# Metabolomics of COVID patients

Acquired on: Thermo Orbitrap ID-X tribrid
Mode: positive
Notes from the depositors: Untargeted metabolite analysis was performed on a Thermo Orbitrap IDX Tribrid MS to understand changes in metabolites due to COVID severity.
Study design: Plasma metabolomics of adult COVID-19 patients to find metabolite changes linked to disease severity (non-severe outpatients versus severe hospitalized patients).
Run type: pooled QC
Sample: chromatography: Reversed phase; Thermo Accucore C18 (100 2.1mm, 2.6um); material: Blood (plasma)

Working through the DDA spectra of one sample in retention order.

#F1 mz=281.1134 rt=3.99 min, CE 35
small peaks (≤ 10 %) | 56.9649 57.0700 84.9598 101.0709 [C4H9N2O+] 149.0234 152.0704 [C8H10NO2+]
mid-size peaks (10–40 %) | 83.0604 [C4H7N2+] 129.0658 [C5H9N2O2+] 147.0763 [C5H11N2O3+] 150.0264 151.0275
big peaks (> 40 %) | 84.0444 [C4H6NO+] 107.0491 [C7H7O+] 130.0499 [C5H8NO3+]
Best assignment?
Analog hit: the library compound | NC(=O)CCC(NC(=O)CCc1ccccc1)C(=O)O | [M+H]+ | delta +1.9793 | +O -CH2. 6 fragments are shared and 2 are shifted. Formula C13H16N2O5, [M+H]+. The formula is firmer than the structure.

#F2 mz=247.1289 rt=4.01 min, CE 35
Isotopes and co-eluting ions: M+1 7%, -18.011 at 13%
small peaks (≤ 10 %) | 56.0497 [C3H6N+] 247.1290 [precursor]
mid-size peaks (10–40 %) | 70.0289 [C3H4NO+] 74.0239 [C2H4NO2+] 74.0602 [C3H8NO+] 86.0602 [C4H8NO+] 88.0395 [C3H6NO2+] 102.0551 [C4H8NO2+] 114.0551 [C5H8NO2+] 132.1021 [C6H14NO2+] 201.1235 [C9H17N2O3+ (CH2O2 lost)]
big peaks (> 40 %) | 86.0966 [C5H12N+] 132.0657 [C5H10NO3+] 160.0606 [C6H10NO4+ (C4H9NO lost)]
What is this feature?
Likely formula C10H18N2O5 ([M+H]+, ion C10H19N2O5+). (p = 0.98).
Ranked candidates for C10H18N2O5 [M+H]+: aspartylleucine, CC(C)CC(NC(=O)C(N)CC(=O)O)C(=O)O (0.08); Asp-Ile, CCC(C)C(NC(=O)C(N)CC(=O)O)C(=O)O (0.03); not listed (0.89)

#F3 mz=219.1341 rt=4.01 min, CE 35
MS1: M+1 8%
small peaks (≤ 10 %) | 56.0496 98.0964 [C6H12N+] 131.0015 173.1284 [C8H17N2O2+ (CH2O2 lost)]
mid-size peaks (10–40 %) | 56.9649
big peaks (> 40 %) | 84.0808 [C5H10N+]
Which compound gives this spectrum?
Likely formula C9H18N2O4 ([M+H]+, ion C9H19N2O4+). Class: Carboxylic acids and derivatives. (p = 0.94)

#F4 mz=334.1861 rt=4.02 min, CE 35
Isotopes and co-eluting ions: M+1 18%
small peaks (≤ 10 %) | 67.0542 [C5H7+] 81.0698 [C6H9+] 85.0647 [C5H9O+] 113.0596 [C6H9O2+] 144.1015 [C7H14NO2+] 145.0496 [C6H9O4+] 155.0701 [C8H11O3+] 239.0910 [C12H15O5+ (C3H13NO2 lost)] 257.1014 [C12H17O6+ (C3H11NO lost)]
mid-size peaks (10–40 %) | 60.0808 [C3H10N+] 109.0647 [C7H9O+]
big peaks (> 40 %) | 85.0284 [C4H5O2+] 137.0595 [C8H9O2+] 334.1856 [precursor]
Identity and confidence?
Composition C15H28NO7+; not identified further. Class: Fatty Acyls. (p = 1.00)

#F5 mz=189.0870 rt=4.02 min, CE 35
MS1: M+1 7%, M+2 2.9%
small peaks (≤ 10 %) | 90.0554 [C3H8NO2+ (C4H5NO2 lost)] 91.0545 118.0655 132.0659 [C5H10NO3+ (C2H3NO lost)] 134.0605 145.0976 [C6H13N2O2+ (CO2 lost)] 173.0927
mid-size peaks (10–40 %) | 70.0654 [C4H8N+] 85.0400 [C3H5N2O+] 106.0655
big peaks (> 40 %) | 56.0497 [C3H6N+] 58.0654 [C3H8N+] 102.0553 [C4H8NO2+ (C3H5NO2 lost)] 116.0710 [C5H10NO2+ (C2H3NO2 lost)]
Best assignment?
Composition C7H13N2O4+; not identified further. Class: Carboxylic acids and derivatives. May be an in-source fragment. (p = 0.98)

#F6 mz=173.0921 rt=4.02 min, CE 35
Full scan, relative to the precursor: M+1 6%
small peaks (≤ 10 %) | 128.0710 [C6H10NO2+ (CH3NO lost)]
mid-size peaks (10–40 %) | 56.0497 [C3H6N+] 67.0545 [C5H7+] 82.0655 [C5H8N+ (C2H5NO3 lost)] 84.0447 [C4H6NO+ (C3H7NO2 lost)] 98.0604 [C5H8NO+ (C2H5NO2 lost)] 110.0604 [C6H8NO+ (CH5NO2 lost)] 173.0926 [precursor]
big peaks (> 40 %) | 84.0811 [C5H10N+ (C2H3NO3 lost)] 100.0760 [C5H10NO+ (C2H3NO2 lost)] 127.0869 [C6H11N2O+ (CH2O2 lost)]
Annotation?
Composition C7H13N2O3+; not identified further. Class: Carboxylic acids and derivatives. (p = 1.00)

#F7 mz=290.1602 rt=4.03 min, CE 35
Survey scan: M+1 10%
small peaks (≤ 10 %) | 73.0285 [C3H5O2+] 147.0648 185.0442 231.0863 [C10H15O6+ (C3H9N lost)]
mid-size peaks (10–40 %) | 60.0808 [C3H10N+] 101.0233 [C4H5O3+] 129.0545 [C6H9O3+] 290.1599 [precursor]
big peaks (> 40 %) | 85.0285 [C4H5O2+]
Best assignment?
[M+H]+ of CAR 6:1;O2, C13H23NO6 (rule-based lipid annotation).

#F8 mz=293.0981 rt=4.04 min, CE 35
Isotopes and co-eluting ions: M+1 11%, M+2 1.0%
small peaks (≤ 10 %) | 60.0447 [C2H6NO+] 102.0553 [C4H8NO2+] 293.0986 [precursor]
mid-size peaks (10–40 %) | 74.0604 [C3H8NO+] 86.0604 [C4H8NO+] 88.0397 [C3H6NO2+] 114.0553 [C5H8NO2+]
big peaks (> 40 %) | 132.0659 [C5H10NO3+] 160.0608 [C6H10NO4+ from *CCN(CC(=O)O)CC(=O)O]
Annotation?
Level 2: EDTA | C10H16N2O8 | [M+H]+ | O=C(O)CN(CCN(CC(=O)O)CC(=O)O)CC(=O)O Isomers are not excluded. Belongs to Organic acids and derivatives > Carboxylic acids and derivatives.

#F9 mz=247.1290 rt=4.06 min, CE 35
small peaks (≤ 10 %) | 56.0496 [C3H6N+] 110.0240 [C5H4NO2+] 116.0707 [C5H10NO2+] 212.0917 [C10H14NO4+ (H2O + NH3 lost)]
mid-size peaks (10–40 %) | 74.0602 [C3H8NO+] 86.0602 [C4H8NO+] 86.0966 [C5H12N+] 88.0395 [C3H6NO2+] 102.0551 [C4H8NO2+] 114.0551 [C5H8NO2+] 132.1021 [C6H14NO2+] 201.1234 [C9H17N2O3+ (CH2O2 lost)]
big peaks (> 40 %) | 132.0656 [C5H10NO3+] 160.0605 [C6H10NO4+ (C4H9NO lost)]
Annotation?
Likely formula C10H18N2O5 ([M+H]+, ion C10H19N2O5+). (p = 0.94)

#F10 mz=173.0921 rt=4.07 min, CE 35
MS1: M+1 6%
small peaks (≤ 10 %) | 106.9435 128.0707 [C6H10NO2+ (CH3NO lost)] 129.0657 [C5H9N2O2+ (C2H4O lost)] 143.0816 [C6H11N2O2+ (CH2O lost)]
mid-size peaks (10–40 %) | 56.0496 [C3H6N+] 67.0544 [C5H7+] 82.0652 [C5H8N+ (C2H5NO3 lost)] 84.0445 [C4H6NO+ (C3H7NO2 lost)] 98.0601 [C5H8NO+ (C2H5NO2 lost)] 100.0758 [C5H10NO+ (C2H3NO2 lost)] 110.0601 [C6H8NO+ (CH5NO2 lost)] 173.0921 [precursor]
big peaks (> 40 %) | 84.0809 [C5H10N+ (C2H3NO3 lost)] 127.0866 [C6H11N2O+ (CH2O2 lost)]
Which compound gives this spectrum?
Composition C7H13N2O3+; not identified further. Class: Carboxylic acids and derivatives. (p = 1.00)

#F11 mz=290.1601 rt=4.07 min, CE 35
small peaks (≤ 10 %) | 92.0705 [C3H10NO2+] 116.9870 212.1273 [C11H18NO3+ (C2H6O3 lost)] 213.1774
mid-size peaks (10–40 %) | 60.0809 [C3H10N+] 86.0965 [C5H12N+] 129.0546 [C6H9O3+] 144.1018 [C7H14NO2+] 272.1493 [C13H22NO5+ (H2O lost)]
big peaks (> 40 %) | 85.0285 [C4H5O2+] 101.0234 [C4H5O3+] 290.1596 [precursor]
Annotation?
Lipid: CAR 6:1;O2 (C13H23NO6, [M+H]+).

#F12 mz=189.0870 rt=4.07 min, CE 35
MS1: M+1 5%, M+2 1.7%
small peaks (≤ 10 %) | 85.0397 [C3H5N2O+] 86.0601 [C4H8NO+] 88.0757 [C4H10NO+] 90.0550 [C3H8NO2+ (C4H5NO2 lost)] 91.0543 106.0651 134.0599 145.0971 [C6H13N2O2+ (CO2 lost)] 173.0920
mid-size peaks (10–40 %) | 70.0652 [C4H8N+]
big peaks (> 40 %) | 56.0496 [C3H6N+] 58.0652 [C3H8N+] 102.0550 [C4H8NO2+ (C3H5NO2 lost)] 116.0706 [C5H10NO2+ (C2H3NO2 lost)]
Best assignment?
Composition C7H13N2O4+; not identified further. Class: Carboxylic acids and derivatives. May be an in-source fragment. (p = 0.98)

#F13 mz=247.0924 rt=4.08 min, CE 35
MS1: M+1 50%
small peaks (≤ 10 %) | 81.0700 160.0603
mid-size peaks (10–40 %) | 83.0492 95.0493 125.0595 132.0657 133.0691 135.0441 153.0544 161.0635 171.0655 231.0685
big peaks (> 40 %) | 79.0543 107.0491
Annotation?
Unassigned.

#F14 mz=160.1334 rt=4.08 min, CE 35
small peaks (≤ 10 %) | 55.0179 [C3H3O+] 97.1012 [C7H13+ (CH5NO2 lost)] 124.1121 [C8H14N+ (2 H2O lost)]
mid-size peaks (10–40 %) | 55.0543 [C4H7+] 60.0445 [C2H6NO+] 83.0856 [C6H11+ (C2H7NO2 lost)] 88.0393 [C3H6NO2+ (C5H12 lost)] 102.0549 [C4H8NO2+ (C4H10 lost)] 114.0550 142.1226 [C8H16NO+ (H2O lost)]
big peaks (> 40 %) | 56.0496 [C3H6N+] 74.0601 [C3H8NO+ (C5H10O lost)] 86.0601 [C4H8NO+ (C4H10O lost)] 132.0654
Identity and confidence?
Composition C8H18NO2+; not identified further. (p = 1.00)

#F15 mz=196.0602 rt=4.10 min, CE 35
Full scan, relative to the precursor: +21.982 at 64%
small peaks (≤ 10 %) | 65.0386 [C5H5+] 111.0440 [C6H7O2+ (C3H3NO2 lost)]
big peaks (> 40 %) | 121.0283 [C7H5O2+ (C2H5NO2 lost)]
What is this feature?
Composition C9H10NO4+; not identified further. (p = 1.00)

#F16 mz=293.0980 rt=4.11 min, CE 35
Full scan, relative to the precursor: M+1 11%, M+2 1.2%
small peaks (≤ 10 %) | 60.0446 [C2H6NO+] 88.0395 [C3H6NO2+] 102.0552 [C4H8NO2+] 293.0982 [precursor]
mid-size peaks (10–40 %) | 74.0603 [C3H8NO+] 86.0603 [C4H8NO+] 114.0552 [C5H8NO2+]
big peaks (> 40 %) | 132.0657 [C5H10NO3+] 160.0606 [C6H10NO4+ from *CCN(CC(=O)O)CC(=O)O]
Annotation?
[M+H]+ of EDTA (C10H16N2O8); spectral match. O=C(O)CN(CCN(CC(=O)O)CC(=O)O)CC(=O)O. Class: Organic acids and derivatives > Carboxylic acids and derivatives.

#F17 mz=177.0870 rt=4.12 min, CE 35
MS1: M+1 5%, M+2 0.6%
small peaks (≤ 10 %) | 131.0814 177.0868 [precursor]
big peaks (> 40 %) | 56.0495 [C3H6N+] 102.0549 [C4H8NO2+ (C2H5NO2 lost)]
Which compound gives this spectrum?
Likely formula C6H12N2O4 ([M+H]+, ion C6H13N2O4+). (p = 0.97).
Ranked candidates for C6H12N2O4 [M+H]+: Ethylenediaminediacetic acid, O=C(O)CNCCNCC(=O)O (0.57); 2-[2-aminoethyl(carboxymethyl)amino]acetic acid, NCCN(CC(=O)O)CC(=O)O (0.11); not listed (0.32)

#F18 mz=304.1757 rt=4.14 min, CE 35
small peaks (≤ 10 %) | 60.0809 [C3H10N+] 132.1020 [C6H14NO2+] 240.1347
mid-size peaks (10–40 %) | 69.0699 [C5H9+] 86.0964 [C5H12N+] 97.0648 [C6H9O+] 115.0753 [C6H11O2+] 129.0546 [C6H9O3+] 143.0702 [C7H11O3+] 227.0911 [C11H15O5+ (C3H11NO lost)] 245.1017 [C11H17O6+ (C3H9N lost)]
big peaks (> 40 %) | 85.0285 [C4H5O2+] 125.0596 [C7H9O2+] 304.1756 [precursor]
Identity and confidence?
Level 3: CAR 7:1;O2 | C14H25NO6 | [M+H]+. Only the carbons, unsaturation and extra oxygens of the chain are known.

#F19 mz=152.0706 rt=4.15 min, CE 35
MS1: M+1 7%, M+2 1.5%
small peaks (≤ 10 %) | 82.0653 [C5H8N+ (C3H2O2 lost)] 93.0336 [C6H5O+ from *c1ccc(O)cc1]
mid-size peaks (10–40 %) | 65.0387 [C5H5+ (C3H5NO2 lost)] 92.0496 [C6H6N+ (C2H4O2 lost)] 111.0442 [C6H7O2+ (C2H3N lost)]
big peaks (> 40 %) | 110.0602 [C6H8NO+ (C2H2O lost)] 152.0707 [precursor]
Identity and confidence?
Acetaminophen, CC(=O)Nc1ccc(O)cc1; C8H9NO2, [M+H]+. No standard was run. (p = 0.91).
Ranked candidates for C8H9NO2 [M+H]+: Acetaminophen, CC(=O)Nc1ccc(O)cc1 (0.91); not listed (0.09)

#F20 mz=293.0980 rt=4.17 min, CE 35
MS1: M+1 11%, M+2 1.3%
small peaks (≤ 10 %) | 60.0446 [C2H6NO+] 88.0396 [C3H6NO2+] 102.0552 [C4H8NO2+] 293.0984 [precursor]
mid-size peaks (10–40 %) | 74.0603 [C3H8NO+] 86.0603 [C4H8NO+] 114.0552 [C5H8NO2+]
big peaks (> 40 %) | 132.0658 [C5H10NO3+] 160.0606 [C6H10NO4+ from *CCN(CC(=O)O)CC(=O)O]
Identity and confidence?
[M+H]+ of EDTA (C10H16N2O8); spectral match. O=C(O)CN(CCN(CC(=O)O)CC(=O)O)CC(=O)O Regioisomers cannot be ruled out by MS2. Compound class: Organic acids and derivatives > Carboxylic acids and derivatives.

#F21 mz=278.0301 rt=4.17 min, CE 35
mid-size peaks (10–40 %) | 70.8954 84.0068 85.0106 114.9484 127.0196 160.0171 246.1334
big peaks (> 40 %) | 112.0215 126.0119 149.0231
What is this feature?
No confident match or formula.

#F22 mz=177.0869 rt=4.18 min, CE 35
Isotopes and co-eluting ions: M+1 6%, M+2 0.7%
small peaks (≤ 10 %) | 131.0815 177.0870 [precursor]
big peaks (> 40 %) | 56.0496 [C3H6N+] 102.0550 [C4H8NO2+ (C2H5NO2 lost)]
What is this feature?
Likely formula C6H12N2O4 ([M+H]+, ion C6H13N2O4+). Class: Carboxylic acids and derivatives. (p = 0.97).
Ranked candidates for C6H12N2O4 [M+H]+: Ethylenediaminediacetic acid, O=C(O)CNCCNCC(=O)O (0.57); 2-[2-aminoethyl(carboxymethyl)amino]acetic acid, NCCN(CC(=O)O)CC(=O)O (0.11); not listed (0.32)

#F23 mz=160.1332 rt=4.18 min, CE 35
mid-size peaks (10–40 %) | 55.0179 [C3H3O+] 60.0445 [C2H6NO+] 83.0855 [C6H11+ (C2H7NO2 lost)] 88.0393 [C3H6NO2+ (C5H12 lost)] 102.0549 [C4H8NO2+ (C4H10 lost)] 114.0549 124.1120 [C8H14N+ (2 H2O lost)]
big peaks (> 40 %) | 55.0543 [C4H7+] 56.0495 [C3H6N+] 74.0601 [C3H8NO+ (C5H10O lost)] 86.0600 [C4H8NO+ (C4H10O lost)] 97.1012 [C7H13+ (CH5NO2 lost)] 132.0654 142.1225 [C8H16NO+ (H2O lost)]
What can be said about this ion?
Composition C8H18NO2+; not identified further. (p = 1.00)

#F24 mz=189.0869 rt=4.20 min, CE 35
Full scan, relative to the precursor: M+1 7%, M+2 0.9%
small peaks (≤ 10 %) | 58.0652 [C3H8N+] 70.0652 [C4H8N+] 74.0601 [C3H8NO+] 114.0550 130.0737 143.0815 [C6H11N2O2+ (CH2O2 lost)] 189.0871 [precursor]
big peaks (> 40 %) | 56.0496 [C3H6N+] 102.0550 [C4H8NO2+ (C3H5NO2 lost)]
What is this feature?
Composition C7H13N2O4+; not identified further. Class: Carboxylic acids and derivatives. May be an in-source fragment. (p = 1.00)

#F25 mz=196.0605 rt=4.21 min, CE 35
small peaks (≤ 10 %) | 91.0543 [C7H7+] 111.0440 [C6H7O2+ (C3H3NO2 lost)] 117.9454 119.0731 161.0594
mid-size peaks (10–40 %) | 94.0414 [C6H6O+•] 109.0648 [C7H9O+ (C2HNO3 lost)] 118.0651 [C8H8N+ (CH2O4 lost)] 121.0647 [C8H9O+ (CHNO3 lost)] 133.0648 179.0701
big peaks (> 40 %) | 121.0283 [C7H5O2+ (C2H5NO2 lost)] 137.0597 [C8H9O2+ (CHNO2 lost)] 150.0912
Identity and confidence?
Likely formula C9H9NO4 ([M+H]+, ion C9H10NO4+). (p = 1.00).
Ranked candidates for C9H9NO4 [M+H]+: Salicyluric acid, O=C(O)CNC(=O)c1ccccc1O (0.20); 4-Hydroxyhippuric acid, O=C(O)CNC(=O)c1ccc(O)cc1 (0.07); m-Hydroxyhippuric acid, O=C(O)CNC(=O)c1cccc(O)c1 (0.07); not listed (0.66)

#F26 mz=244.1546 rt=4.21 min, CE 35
small peaks (≤ 10 %) | 83.0492 [C5H7O+] 100.9923 101.9638 102.9718 114.9714 125.9876 244.1543 [precursor]
mid-size peaks (10–40 %) | 98.9766 102.0913 [C5H12NO+] 116.9871 143.9979 171.9927 185.0806 [C9H13O4+ (C3H9N lost)]
big peaks (> 40 %) | 85.0285 [C4H5O2+]
Which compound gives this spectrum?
Composition C12H22NO4+; not identified further. Class: Fatty Acyls. (p = 1.00)

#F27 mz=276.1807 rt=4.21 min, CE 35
small peaks (≤ 10 %) | 60.0809 [C3H10N+] 69.0700 [C5H9+] 103.0390 [C4H7O3+] 115.0755 [C6H11O2+] 144.1018 145.0493 [C6H9O4+] 217.1071
mid-size peaks (10–40 %) | 276.1806 [precursor]
big peaks (> 40 %) | 85.0285 [C4H5O2+]
Best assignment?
Lipid: CAR 6:0;O (C13H25NO5, [M+H]+). Only the carbons, unsaturation and extra oxygens of the chain are known.

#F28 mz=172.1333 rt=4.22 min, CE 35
small peaks (≤ 10 %) | 81.0700 [C6H9+ (C3H9NO2 lost)]
mid-size peaks (10–40 %) | 67.0543 [C5H7+] 72.0445 [C3H6NO+] 91.0543 [C7H7+ (C2H11NO2 lost)] 93.0699 [C7H9+ (C2H9NO2 lost)] 109.1012 [C8H13+ (CH5NO2 lost)] 119.0855 [C9H11+ (2 H2O + NH3 lost)]
big peaks (> 40 %) | 55.0179 [C3H3O+] 82.0526 95.0856 [C7H11+ (C2H7NO2 lost)] 128.0455 137.0960 [C9H13O+ (H2O + NH3 lost)] 154.1225 [C9H16NO+ (H2O lost)] 172.1332 [precursor]
Best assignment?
Composition C9H18NO2+; not identified further. Class: Carboxylic acids and derivatives. (p = 1.00)

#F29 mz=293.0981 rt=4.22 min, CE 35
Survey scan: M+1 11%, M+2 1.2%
small peaks (≤ 10 %) | 60.0446 [C2H6NO+] 102.0552 [C4H8NO2+] 293.0984 [precursor]
mid-size peaks (10–40 %) | 74.0603 [C3H8NO+] 86.0603 [C4H8NO+] 88.0396 [C3H6NO2+] 114.0552 [C5H8NO2+]
big peaks (> 40 %) | 132.0657 [C5H10NO3+] 160.0607 [C6H10NO4+ from *CCN(CC(=O)O)CC(=O)O]
Which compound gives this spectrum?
Level 2: EDTA | C10H16N2O8 | [M+H]+ | O=C(O)CN(CCN(CC(=O)O)CC(=O)O)CC(=O)O Stereochemistry is not determined.

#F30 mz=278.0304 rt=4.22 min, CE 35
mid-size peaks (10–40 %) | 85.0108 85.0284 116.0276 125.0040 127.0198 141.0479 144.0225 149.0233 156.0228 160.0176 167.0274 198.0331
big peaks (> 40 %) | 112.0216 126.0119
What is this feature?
No annotation.

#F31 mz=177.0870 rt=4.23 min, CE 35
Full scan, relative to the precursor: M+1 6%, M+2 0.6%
small peaks (≤ 10 %) | 131.0815 [C5H11N2O2+ (CH2O2 lost)] 177.0869 [precursor]
big peaks (> 40 %) | 56.0496 [C3H6N+] 102.0550 [C4H8NO2+ (C2H5NO2 lost)]
What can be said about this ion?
Likely formula C6H12N2O4 ([M+H]+, ion C6H13N2O4+). (p = 0.97).
Ranked candidates for C6H12N2O4 [M+H]+: Ethylenediaminediacetic acid, O=C(O)CNCCNCC(=O)O (0.57); 2-[2-aminoethyl(carboxymethyl)amino]acetic acid, NCCN(CC(=O)O)CC(=O)O (0.11); not listed (0.32)

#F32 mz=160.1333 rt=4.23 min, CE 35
small peaks (≤ 10 %) | 57.0699 [C4H9+] 58.0289 [C2H4NO+] 83.0857 [C6H11+ (C2H7NO2 lost)] 130.0693 142.1226 [C8H16NO+ (H2O lost)]
mid-size peaks (10–40 %) | 55.0543 [C4H7+] 60.0445 [C2H6NO+] 88.0393 [C3H6NO2+ (C5H12 lost)] 102.0550 [C4H8NO2+ (C4H10 lost)] 114.0549
big peaks (> 40 %) | 56.0496 [C3H6N+] 74.0601 [C3H8NO+ (C5H10O lost)] 86.0601 [C4H8NO+ (C4H10O lost)] 132.0655
Annotation?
Composition C8H18NO2+; not identified further. (p = 1.00)

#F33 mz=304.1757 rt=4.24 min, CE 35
mid-size peaks (10–40 %) | 60.0808 [C3H10N+] 69.0699 [C5H9+] 97.0648 [C6H9O+] 115.0753 [C6H11O2+] 132.1020 [C6H14NO2+] 143.0701 [C7H11O3+] 145.0605 227.0912 [C11H15O5+ (C3H11NO lost)] 240.1342 245.1015 [C11H17O6+ (C3H9N lost)]
big peaks (> 40 %) | 85.0284 [C4H5O2+] 86.0965 [C5H12N+] 125.0596 [C7H9O2+] 304.1753 [precursor]
What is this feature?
Level 3: CAR 7:1;O2 | C14H25NO6 | [M+H]+. The places of the oxygens and of any double bond are not determined.
